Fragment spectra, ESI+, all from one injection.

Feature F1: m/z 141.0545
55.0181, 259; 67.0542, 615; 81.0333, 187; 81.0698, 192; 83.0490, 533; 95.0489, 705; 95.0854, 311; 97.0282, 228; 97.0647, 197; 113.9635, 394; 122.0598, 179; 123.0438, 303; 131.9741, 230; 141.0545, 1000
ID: The ion is C7H9O3+. Confidence 0.99. Retention time: 0.5 min.
Annotated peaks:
- 141.0545 = C7H9O3+ (precursor)
- 123.0438 = C7H7O2+
- 97.0647 = C6H9O+
- 97.0282 = C5H5O2+
- 95.0489 = C6H7O+
- 83.0490 = C5H7O+
- 81.0333 = C5H5O+
- 67.0542 = C5H7+
- 55.0181 = C3H3O+

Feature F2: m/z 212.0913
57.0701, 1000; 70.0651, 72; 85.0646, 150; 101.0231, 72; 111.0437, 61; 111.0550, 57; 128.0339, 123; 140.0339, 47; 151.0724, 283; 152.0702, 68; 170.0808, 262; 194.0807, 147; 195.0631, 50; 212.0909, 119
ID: The ion is C10H14NO4+. Confidence 1.00. Retention time: 0.6 min.
Annotated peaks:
- 212.0909 = C10H14NO4+ (precursor)
- 194.0807 = C10H12NO3+
- 170.0808 = C8H12NO3+
- 152.0702 = C8H10NO2+
- 140.0339 = C6H6NO3+
- 128.0339 = C5H6NO3+
- 111.0437 = C6H7O2+
- 101.0231 = C4H5O3+
- 85.0646 = C5H9O+
- 70.0651 = C4H8N+
- 57.0701 = C4H9+

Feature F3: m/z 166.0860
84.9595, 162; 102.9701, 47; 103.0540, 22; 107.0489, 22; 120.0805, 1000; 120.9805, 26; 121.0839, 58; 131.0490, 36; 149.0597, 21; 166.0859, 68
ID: The ion is C9H12NO2+. May be an in-source fragment. Confidence 1.00. Retention time: 0.4 min.
Annotated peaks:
- 166.0859 = C9H12NO2+ (precursor)
- 120.0805 = C8H10N+

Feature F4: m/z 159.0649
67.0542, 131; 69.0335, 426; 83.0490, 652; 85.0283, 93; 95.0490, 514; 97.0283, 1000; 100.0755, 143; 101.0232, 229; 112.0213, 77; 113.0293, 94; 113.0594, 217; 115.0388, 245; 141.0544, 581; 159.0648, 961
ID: The ion is C7H11O4+. Confidence 1.00. Retention time: 0.5 min.
Annotated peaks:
- 159.0648 = C7H11O4+ (precursor)
- 141.0544 = C7H9O3+
- 115.0388 = C5H7O3+
- 113.0594 = C6H9O2+
- 101.0232 = C4H5O3+
- 97.0283 = C5H5O2+
- 95.0490 = C6H7O+
- 85.0283 = C4H5O2+
- 83.0490 = C5H7O+
- 69.0335 = C4H5O+
- 67.0542 = C5H7+

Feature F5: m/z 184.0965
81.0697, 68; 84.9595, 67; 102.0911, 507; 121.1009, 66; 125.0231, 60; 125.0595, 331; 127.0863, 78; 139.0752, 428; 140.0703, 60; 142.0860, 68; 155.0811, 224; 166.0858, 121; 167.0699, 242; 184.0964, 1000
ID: The ion is C9H14NO3+. Confidence 0.99. Retention time: 0.6 min.
Annotated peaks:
- 184.0964 = C9H14NO3+ (precursor)
- 167.0699 = C9H11O3+
- 166.0858 = C9H12NO2+
- 142.0860 = C7H12NO2+
- 140.0703 = C7H10NO2+
- 139.0752 = C8H11O2+
- 125.0595 = C7H9O2+
- 125.0231 = C6H5O3+
- 102.0911 = C5H12NO+
- 81.0697 = C6H9+

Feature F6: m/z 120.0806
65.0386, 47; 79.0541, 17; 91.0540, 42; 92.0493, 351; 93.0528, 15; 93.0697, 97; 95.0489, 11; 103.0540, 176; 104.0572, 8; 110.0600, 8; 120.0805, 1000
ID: The ion is C8H10N+. Confidence 1.00. Retention time: 0.5 min.
Annotated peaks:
- 120.0805 = C8H10N+ (precursor)
- 103.0540 = C8H7+
- 93.0697 = C7H9+
- 92.0493 = C6H6N+
- 91.0540 = C7H7+
- 79.0541 = C6H7+
- 65.0386 = C5H5+

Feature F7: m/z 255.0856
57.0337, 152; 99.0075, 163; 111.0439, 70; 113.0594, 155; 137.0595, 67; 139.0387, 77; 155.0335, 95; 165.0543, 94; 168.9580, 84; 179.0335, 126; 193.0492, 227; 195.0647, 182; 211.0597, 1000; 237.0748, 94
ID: Likely formula C12H14O6 ([M+H]+, ion C12H15O6+). Confidence 0.85. Retention time: 0.5 min.
Annotated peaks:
- 237.0748 = C12H13O5+
- 211.0597 = C10H11O5+
- 195.0647 = C10H11O4+
- 193.0492 = C10H9O4+
- 179.0335 = C9H7O4+
- 165.0543 = C9H9O3+
- 155.0335 = C7H7O4+
- 139.0387 = C7H7O3+
- 137.0595 = C8H9O2+
- 113.0594 = C6H9O2+
- 111.0439 = C6H7O2+
- 99.0075 = C4H3O3+
- 57.0337 = C3H5O+

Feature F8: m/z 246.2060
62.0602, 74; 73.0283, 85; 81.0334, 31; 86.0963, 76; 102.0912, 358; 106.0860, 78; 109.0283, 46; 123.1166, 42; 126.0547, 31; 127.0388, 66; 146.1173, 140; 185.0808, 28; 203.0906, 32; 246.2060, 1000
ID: The ion is C13H28NO3+. Confidence 0.94. Retention time: 0.4 min.
Annotated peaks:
- 246.2060 = C13H28NO3+ (precursor)
- 146.1173 = C7H16NO2+
- 123.1166 = C9H15+
- 106.0860 = C4H12NO2+
- 102.0912 = C5H12NO+
- 86.0963 = C5H12N+
- 81.0334 = C5H5O+
- 73.0283 = C3H5O2+
- 62.0602 = C2H8NO+

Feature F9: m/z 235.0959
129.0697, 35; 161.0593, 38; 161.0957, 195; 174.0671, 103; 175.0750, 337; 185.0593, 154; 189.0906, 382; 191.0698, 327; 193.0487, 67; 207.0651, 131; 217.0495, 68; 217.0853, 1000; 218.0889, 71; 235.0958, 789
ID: Likely formula C13H14O4 ([M+H]+, ion C13H15O4+). Confidence 0.83. Retention time: 0.4 min.
Annotated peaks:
- 235.0958 = C13H15O4+ (precursor)
- 217.0853 = C13H13O3+
- 207.0651 = C11H11O4+
- 193.0487 = C10H9O4+
- 191.0698 = C11H11O3+
- 189.0906 = C12H13O2+
- 185.0593 = C12H9O2+
- 175.0750 = C11H11O2+
- 174.0671 = C11H10O2+•
- 161.0957 = C11H13O+

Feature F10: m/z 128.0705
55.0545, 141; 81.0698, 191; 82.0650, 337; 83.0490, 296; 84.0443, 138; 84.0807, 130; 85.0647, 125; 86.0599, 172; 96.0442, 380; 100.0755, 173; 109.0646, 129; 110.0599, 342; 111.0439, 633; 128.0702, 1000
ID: The ion is C6H10NO2+. Confidence 0.96. Retention time: 0.6 min.
Annotated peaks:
- 128.0702 = C6H10NO2+ (precursor)
- 111.0439 = C6H7O2+
- 110.0599 = C6H8NO+
- 100.0755 = C5H10NO+
- 96.0442 = C5H6NO+
- 86.0599 = C4H8NO+
- 85.0647 = C5H9O+
- 84.0807 = C5H10N+
- 84.0443 = C4H6NO+
- 83.0490 = C5H7O+
- 82.0650 = C5H8N+
- 55.0545 = C4H7+

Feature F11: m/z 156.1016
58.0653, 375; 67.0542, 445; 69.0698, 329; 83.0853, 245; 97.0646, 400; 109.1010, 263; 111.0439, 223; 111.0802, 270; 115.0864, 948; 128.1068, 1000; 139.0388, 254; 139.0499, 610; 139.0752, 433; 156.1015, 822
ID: The ion is C8H14NO2+. Confidence 1.00. Retention time: 0.4 min.
Annotated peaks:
- 156.1015 = C8H14NO2+ (precursor)
- 139.0752 = C8H11O2+
- 128.1068 = C7H14NO+
- 111.0802 = C7H11O+
- 111.0439 = C6H7O2+
- 97.0646 = C6H9O+
- 83.0853 = C6H11+
- 69.0698 = C5H9+
- 67.0542 = C5H7+
- 58.0653 = C3H8N+
Structure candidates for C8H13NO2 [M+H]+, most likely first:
- 0.23 Bemegride, CCC1(C)CC(=O)NC(=O)C1
- 0.77 not listed

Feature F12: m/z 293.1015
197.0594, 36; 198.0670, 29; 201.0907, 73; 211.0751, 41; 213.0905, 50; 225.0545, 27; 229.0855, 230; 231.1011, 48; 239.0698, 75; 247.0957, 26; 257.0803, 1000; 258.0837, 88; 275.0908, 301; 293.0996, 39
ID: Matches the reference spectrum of Altenuene. Formula C15H16O6, ion [M+H]+, structure COc1cc(O)c2c(c1)C1=CC(O)C(O)CC1(C)OC2=O. Class: Organoheterocyclic compounds / Benzopyrans. Retention time: 0.6 min.
Annotated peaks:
- 293.0996 = C15H17O6+ (precursor)
- 275.0908 = C15H15O5+
- 257.0803 = C15H13O4+
- 239.0698 = C15H11O3+
- 231.1011 = C14H15O3+
- 229.0855 = C14H13O3+
- 225.0545 = C14H9O3+
- 213.0905 = C14H13O2+
- 211.0751 = C14H11O2+
- 201.0907 = C13H13O2+
- 197.0594 = C13H9O2+

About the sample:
Source: Alternaria
Mass spectrometer: Q Exactive
Study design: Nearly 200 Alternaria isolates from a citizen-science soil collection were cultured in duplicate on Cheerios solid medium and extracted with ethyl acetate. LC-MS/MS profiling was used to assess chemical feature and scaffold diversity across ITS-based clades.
Sample: extract: ethyl acetate; time: 3 weeks; method: C18 reverse phase, positive ESI, Q Exactive; material: fungal culture extract
Project: Chemical and Genetic Fungal Diversity
